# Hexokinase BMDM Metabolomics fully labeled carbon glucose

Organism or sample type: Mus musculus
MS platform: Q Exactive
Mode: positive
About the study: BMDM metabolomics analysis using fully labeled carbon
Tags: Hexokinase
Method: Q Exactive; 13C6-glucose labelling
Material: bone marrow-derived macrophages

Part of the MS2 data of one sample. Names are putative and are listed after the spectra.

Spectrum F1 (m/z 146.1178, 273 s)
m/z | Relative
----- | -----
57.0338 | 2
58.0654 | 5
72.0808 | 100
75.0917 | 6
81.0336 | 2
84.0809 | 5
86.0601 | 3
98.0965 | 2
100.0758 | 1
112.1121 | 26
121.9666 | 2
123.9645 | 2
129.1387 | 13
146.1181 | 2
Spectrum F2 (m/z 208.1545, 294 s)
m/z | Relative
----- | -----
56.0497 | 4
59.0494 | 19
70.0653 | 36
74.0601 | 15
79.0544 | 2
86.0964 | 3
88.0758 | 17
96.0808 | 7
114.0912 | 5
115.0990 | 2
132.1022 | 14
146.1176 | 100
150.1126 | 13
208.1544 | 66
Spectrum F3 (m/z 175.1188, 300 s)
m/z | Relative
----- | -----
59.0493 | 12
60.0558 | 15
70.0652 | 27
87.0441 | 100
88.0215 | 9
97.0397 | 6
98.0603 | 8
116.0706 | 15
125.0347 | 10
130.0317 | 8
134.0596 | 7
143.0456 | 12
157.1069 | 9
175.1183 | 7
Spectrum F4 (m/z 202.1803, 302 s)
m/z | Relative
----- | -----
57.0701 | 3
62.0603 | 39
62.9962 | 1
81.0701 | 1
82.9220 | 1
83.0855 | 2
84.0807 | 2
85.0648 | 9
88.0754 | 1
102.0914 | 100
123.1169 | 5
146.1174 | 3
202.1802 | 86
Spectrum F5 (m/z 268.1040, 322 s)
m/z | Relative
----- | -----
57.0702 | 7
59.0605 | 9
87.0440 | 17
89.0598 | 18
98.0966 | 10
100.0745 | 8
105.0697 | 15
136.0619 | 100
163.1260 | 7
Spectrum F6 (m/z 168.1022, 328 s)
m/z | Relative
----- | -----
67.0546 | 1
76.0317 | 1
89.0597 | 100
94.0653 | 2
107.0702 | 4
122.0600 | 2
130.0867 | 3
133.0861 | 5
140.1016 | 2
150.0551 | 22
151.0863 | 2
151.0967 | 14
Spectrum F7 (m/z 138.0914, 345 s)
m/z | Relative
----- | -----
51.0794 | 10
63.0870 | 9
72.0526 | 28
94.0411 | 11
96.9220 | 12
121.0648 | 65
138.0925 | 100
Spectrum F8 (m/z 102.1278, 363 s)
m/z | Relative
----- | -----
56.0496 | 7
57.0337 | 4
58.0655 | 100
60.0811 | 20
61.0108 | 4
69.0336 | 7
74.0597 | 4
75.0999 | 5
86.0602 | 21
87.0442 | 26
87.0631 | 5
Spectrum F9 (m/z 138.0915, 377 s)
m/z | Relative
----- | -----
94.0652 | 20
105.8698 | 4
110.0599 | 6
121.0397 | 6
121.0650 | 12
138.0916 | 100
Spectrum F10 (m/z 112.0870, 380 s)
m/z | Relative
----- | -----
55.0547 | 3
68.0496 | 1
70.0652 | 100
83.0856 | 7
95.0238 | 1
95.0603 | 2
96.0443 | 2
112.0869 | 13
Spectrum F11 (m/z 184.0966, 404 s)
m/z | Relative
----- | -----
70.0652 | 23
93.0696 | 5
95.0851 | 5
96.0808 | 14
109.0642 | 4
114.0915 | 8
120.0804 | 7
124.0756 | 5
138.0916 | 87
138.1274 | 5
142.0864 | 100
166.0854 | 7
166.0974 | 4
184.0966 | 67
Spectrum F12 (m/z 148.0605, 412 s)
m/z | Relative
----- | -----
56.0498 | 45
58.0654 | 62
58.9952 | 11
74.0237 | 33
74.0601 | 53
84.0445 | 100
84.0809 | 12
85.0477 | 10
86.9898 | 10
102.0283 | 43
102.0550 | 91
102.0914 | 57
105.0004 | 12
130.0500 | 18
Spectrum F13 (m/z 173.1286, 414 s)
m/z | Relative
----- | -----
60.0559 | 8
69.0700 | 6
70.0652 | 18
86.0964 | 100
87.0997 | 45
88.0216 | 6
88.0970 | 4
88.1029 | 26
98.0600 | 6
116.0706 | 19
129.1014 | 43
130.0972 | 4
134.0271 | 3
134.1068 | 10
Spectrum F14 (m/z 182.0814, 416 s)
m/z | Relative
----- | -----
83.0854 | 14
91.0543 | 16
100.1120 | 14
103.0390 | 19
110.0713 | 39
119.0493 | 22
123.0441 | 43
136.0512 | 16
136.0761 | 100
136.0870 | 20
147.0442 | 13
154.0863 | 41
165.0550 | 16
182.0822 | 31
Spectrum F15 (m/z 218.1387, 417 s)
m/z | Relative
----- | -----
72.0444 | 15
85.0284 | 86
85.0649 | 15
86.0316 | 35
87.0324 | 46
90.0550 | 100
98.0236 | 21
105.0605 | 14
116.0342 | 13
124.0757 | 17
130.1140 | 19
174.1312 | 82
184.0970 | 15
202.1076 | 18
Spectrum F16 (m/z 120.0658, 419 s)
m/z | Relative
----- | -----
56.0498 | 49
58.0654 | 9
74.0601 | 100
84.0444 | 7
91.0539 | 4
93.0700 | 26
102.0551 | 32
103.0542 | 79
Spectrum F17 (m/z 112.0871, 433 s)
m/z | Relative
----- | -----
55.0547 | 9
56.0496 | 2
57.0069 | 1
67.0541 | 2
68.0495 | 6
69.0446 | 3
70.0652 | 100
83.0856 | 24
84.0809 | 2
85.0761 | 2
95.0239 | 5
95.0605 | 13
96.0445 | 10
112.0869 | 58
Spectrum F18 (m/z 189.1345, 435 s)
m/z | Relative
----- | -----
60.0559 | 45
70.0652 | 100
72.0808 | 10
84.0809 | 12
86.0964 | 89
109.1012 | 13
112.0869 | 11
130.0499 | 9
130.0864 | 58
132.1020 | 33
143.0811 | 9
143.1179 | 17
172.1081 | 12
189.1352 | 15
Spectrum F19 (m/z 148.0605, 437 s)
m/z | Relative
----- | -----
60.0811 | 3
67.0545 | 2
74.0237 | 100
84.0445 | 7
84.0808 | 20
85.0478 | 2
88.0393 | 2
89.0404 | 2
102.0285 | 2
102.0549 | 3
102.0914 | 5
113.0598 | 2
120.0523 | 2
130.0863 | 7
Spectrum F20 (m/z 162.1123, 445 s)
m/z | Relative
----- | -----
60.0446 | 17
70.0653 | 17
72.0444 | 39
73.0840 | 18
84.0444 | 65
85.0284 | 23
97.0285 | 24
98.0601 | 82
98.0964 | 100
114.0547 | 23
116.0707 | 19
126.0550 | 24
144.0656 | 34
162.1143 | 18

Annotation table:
F1 (146.1178): The ion is C7H16NO2+. Likely class: Carboxylic acids and derivatives.
F2 (208.1545): The ion is C9H22NO4+.
F3 (175.1188): Likely formula C6H14N4O2 ([M+H]+, ion C6H15N4O2+).
Candidates for C6H14N4O2 [M+H]+, with the chance of each: Arginine, NC(N)=NCCCC(N)C(=O)O 0.23 | none of these 0.77
F4 (202.1803): C11H23NO2, seen as [M+H]+. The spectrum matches 4-Hydroxy-1-(2-hydroxyethyl)-2,2,6,6-tetramethylpiperidine, C(CO)N1C(C)(C)CC(O)CC1(C)C (MSI level 2). A positional isomer or stereoisomer could give the same spectrum.
F5 (268.1040): Likely formula C10H13N5O4 ([M+H]+, ion C10H14N5O4+).
F6 (168.1022): The ion is C9H14NO2+. Confidence 1.00.
F7 (138.0914): The ion is C8H12NO+.
F8 (102.1278): Fragment formulas: 60.0811 C3H10N+, 58.0655 C3H8N+. The ion is C6H16N+. Confidence 0.97.
F9 (138.0915): Likely formula C8H11NO ([M+H]+, ion C8H12NO+). Confidence 0.97.
Candidates for C8H11NO [M+H]+, with the chance of each: Tyramine, NCCc1ccc(O)cc1 0.27 | none of these 0.73
F10 (112.0870): Likely formula C5H9N3 ([M+H]+, ion C5H10N3+). Confidence 0.94.
Candidates for C5H9N3 [M+H]+, with the chance of each: 2,5-dihydropyrrole-1-carboximidamide, N=C(N)N1CC=CC1 0.23 | 5-imino-3,4-dihydro-2H-pyridin-6-amine, N=C1CCCN=C1N 0.13 | 6-methyl-4,5-dihydropyrimidin-2-amine, CC1=NC(N)=NCC1 0.07 | none of these 0.57
F11 (184.0966): Likely formula C9H13NO3 ([M+H]+, ion C9H14NO3+). Confidence 0.95.
F12 (148.0605): Likely formula C5H9NO4 ([M+H]+, ion C5H10NO4+).
Candidates for C5H9NO4 [M+H]+, with the chance of each: threo-beta-Methylaspartic acid, CC(C(=O)O)C(N)C(=O)O 0.24 | 2-amino-4-hydroxy-3-oxopentanoic acid, CC(O)C(=O)C(N)C(=O)O 0.17 | 2-formamido-3-hydroxybutanoic acid, CC(O)C(NC=O)C(=O)O 0.06 | glutamic acid, NC(CCC(=O)O)C(=O)O 0.03 | none of these 0.50
F13 (173.1286): The ion is C8H17N2O2+.
F14 (182.0814): Likely formula C9H11NO3 ([M+H]+, ion C9H12NO3+). Confidence 0.76.
Candidates for C9H11NO3 [M+H]+, with the chance of each: Tyrosine, NC(Cc1ccc(O)cc1)C(=O)O 0.19 | none of these 0.81
F15 (218.1387): The ion is C10H20NO4+.
F16 (120.0658): Fragments: 102.0551 C4H8NO2+, 84.0444 C4H6NO+, 74.0601 C3H8NO+, 58.0654 C3H8N+, 56.0498 C3H6N+. Likely formula C4H9NO3 ([M+H]+, ion C4H10NO3+). Likely class: Carboxylic acids and derivatives. Confidence 0.96.
Candidates for C4H9NO3 [M+H]+, with the chance of each: threonine, CC(O)C(N)C(=O)O 0.37 | O=C(O)CNCCO 0.07 | none of these 0.56
F17 (112.0871): Likely formula C5H9N3 ([M+H]+, ion C5H10N3+).
Candidates for C5H9N3 [M+H]+, with the chance of each: 2,5-dihydropyrrole-1-carboximidamide, N=C(N)N1CC=CC1 0.23 | 5-imino-3,4-dihydro-2H-pyridin-6-amine, N=C1CCCN=C1N 0.13 | 6-methyl-4,5-dihydropyrimidin-2-amine, CC1=NC(N)=NCC1 0.07 | none of these 0.57
F18 (189.1345): Fragment formulas: 86.0964 C5H12N+, 70.0652 C4H8N+. Likely formula C7H16N4O2 ([M+H]+, ion C7H17N4O2+). Confidence 0.83.
F19 (148.0605): Fragments: 84.0445 C4H6NO+, 74.0237 C2H4NO2+. Likely formula C5H9NO4 ([M+H]+, ion C5H10NO4+). Confidence 0.98.
Candidates for C5H9NO4 [M+H]+, with the chance of each: threo-beta-Methylaspartic acid, CC(C(=O)O)C(N)C(=O)O 0.48 | 5-Hydroxy-4-oxo-norvaline, NC(CC(=O)CO)C(=O)O 0.22 | 2-amino-4-hydroxy-3-oxopentanoic acid, CC(O)C(=O)C(N)C(=O)O 0.11 | COC(=O)CC(N)C(=O)O 0.10 | none of these 0.09
F20 (162.1123): Main product ions: 114.0547 C5H8NO2+, 98.0964 C6H12N+, 98.0601 C5H8NO+, 85.0284 C4H5O2+, 84.0444 C4H6NO+, 72.0444 C3H6NO+. The ion is C7H16NO3+. Confidence 0.97.
